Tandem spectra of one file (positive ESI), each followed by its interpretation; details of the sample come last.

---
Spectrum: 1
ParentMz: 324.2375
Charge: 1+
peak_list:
- [86.097, 0.109, "C5H12N+"]
- [87.045, 0.068, "C4H7O2+"]
- [89.060, 0.681, "C4H9O2+"]
- [90.063, 0.033]
- [103.076, 0.021]
- [111.044, 0.020]
- [123.091, 0.030]
- [131.070, 0.039]
- [133.086, 1.000]
- [134.089, 0.079]
- [135.101, 0.021]
- [149.071, 0.098]
- [151.034, 0.094]
- [155.070, 0.040]
- [167.081, 0.055]
- [173.081, 0.056, "C8H13O4+"]
- [175.050, 0.044]
- [175.097, 0.034]
- [177.112, 0.085, "C8H17O4+"]
- [192.077, 0.263]
- [193.061, 0.145]
- [207.113, 0.051]
- [210.087, 0.187]
- [215.003, 0.041]
- [217.107, 0.078]
- [218.111, 0.021]
- [221.138, 0.094, "C10H21O5+"]
- [239.149, 0.083, "C10H23O6+"]
- [245.102, 0.023]
- [250.118, 0.088]
- [253.055, 0.126]
- [254.057, 0.021]
- [279.180, 0.047, "C13H27O6+"]
- [283.164, 0.024]
- [297.191, 0.039]
- [324.238, 0.072, "C15H34NO6+ (precursor)"]
Annotation: The ion is C15H34NO6+. This ion alone may not settle the call. RT 165 s.

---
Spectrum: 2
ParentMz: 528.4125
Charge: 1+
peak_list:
- [83.086, 0.041, "C6H11+"]
- [85.102, 0.233, "C6H13+"]
- [87.045, 0.056, "C4H7O2+"]
- [89.060, 1.000, "C4H9O2+"]
- [90.064, 0.052]
- [95.016, 0.055]
- [99.118, 0.026]
- [103.076, 0.365, "C5H11O2+"]
- [107.072, 0.028]
- [111.044, 0.043, "C6H7O2+"]
- [117.091, 0.069, "C6H13O2+"]
- [129.092, 0.025]
- [133.086, 0.521]
- [134.091, 0.034]
- [141.165, 0.031]
- [147.047, 0.053]
- [147.102, 0.070, "C7H15O3+"]
- [155.070, 0.140]
- [173.083, 0.046]
- [177.112, 0.190, "C8H17O4+"]
- [185.192, 0.037]
- [208.104, 0.030]
- [217.110, 0.049]
- [229.216, 0.083, "C14H29O2+"]
- [268.978, 0.073]
- [273.243, 0.050, "C16H33O3+"]
- [282.997, 0.035]
- [371.227, 0.055, "C16H35O9+"]
- [447.354, 0.031]
- [511.384, 0.079, "C26H55O9+"]
- [512.399, 0.028]
Annotation: Likely formula C26H54O9 ([M+NH4]+, ion C26H58NO9+). Likely class: Organooxygen compounds. RT 365 s.
Possible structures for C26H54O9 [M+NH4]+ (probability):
CCCCCCCCCCOCCOCCOCCOCCOCCOCCOCCOCCO 0.47
CC(C)CCCCCCCOCCOCCOCCOCCOCCOCCOCCOCCO 0.08
CCCCCC(CCC)COCCOCCOCCOCCOCCOCCOCCOCCO 0.04
none of these 0.41

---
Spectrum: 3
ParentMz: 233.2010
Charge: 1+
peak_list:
- [83.086, 0.039]
- [98.097, 0.022]
- [106.065, 0.080, "C7H8N+"]
- [134.096, 1.000, "C9H12N+"]
- [135.100, 0.110]
- [136.112, 0.173, "C9H14N+"]
- [151.123, 0.063, "C9H15N2+"]
- [178.159, 0.022]
- [190.159, 0.053, "C13H20N+"]
- [216.174, 0.043, "C15H22N+"]
- [233.201, 0.593, "C15H25N2+ (precursor)"]
Annotation: Likely formula C15H24N2 ([M+H]+, ion C15H25N2+). RT 391 s.

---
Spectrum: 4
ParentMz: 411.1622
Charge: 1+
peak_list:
- [77.912, 0.015]
- [80.980, 0.015]
- [181.859, 0.019]
- [217.073, 0.088, "C9H13O6+"]
- [411.162, 1.000, "C18H28NaO9+ (precursor)"]
Annotation: The ion is C18H28NaO9+. Likely class: Carboxylic acids and derivatives. This ion alone may not settle the call. RT 33 s.

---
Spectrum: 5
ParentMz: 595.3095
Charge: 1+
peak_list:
- [103.077, 0.009, "C5H11O2+"]
- [123.093, 0.009]
- [149.072, 0.016, "C8H14K+"]
- [155.071, 0.013]
- [173.083, 0.007, "C8H13O4+"]
- [377.094, 0.007]
- [595.309, 1.000, "C26H52KO12+ (precursor)"]
Annotation: Likely formula C26H52O12 ([M+K]+, ion C26H52KO12+). Likely class: Organooxygen compounds. This ion alone may not settle the call. RT 234 s.

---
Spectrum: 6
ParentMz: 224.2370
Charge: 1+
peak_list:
- [83.086, 0.092, "C6H11+"]
- [96.082, 0.008]
- [98.097, 0.013]
- [100.076, 0.262]
- [103.076, 0.008]
- [110.061, 0.007]
- [117.104, 0.017]
- [121.076, 0.033]
- [124.077, 0.023]
- [140.145, 0.025, "C9H18N+"]
- [142.159, 0.357, "C9H20N+"]
- [143.163, 0.038]
- [144.140, 0.016]
- [149.071, 0.063]
- [152.072, 0.018]
- [155.975, 0.033]
- [156.984, 0.015]
- [174.994, 0.008]
- [175.087, 0.036]
- [177.958, 0.022]
- [193.097, 0.049]
- [200.975, 0.021]
- [203.096, 0.019]
- [219.080, 0.008]
- [224.237, 1.000, "C15H30N+ (precursor)"]
Annotation: Likely formula C15H29N ([M+H]+, ion C15H30N+). RT 167 s.

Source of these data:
Species: Homo sapiens
Instrument: Q Exactive
Study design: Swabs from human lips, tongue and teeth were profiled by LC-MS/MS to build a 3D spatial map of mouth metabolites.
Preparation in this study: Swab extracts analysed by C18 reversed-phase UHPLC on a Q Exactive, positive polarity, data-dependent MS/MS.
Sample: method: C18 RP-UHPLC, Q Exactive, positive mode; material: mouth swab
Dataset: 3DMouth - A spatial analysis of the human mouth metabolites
Tags: Human, Swab, Mouth, Teeth
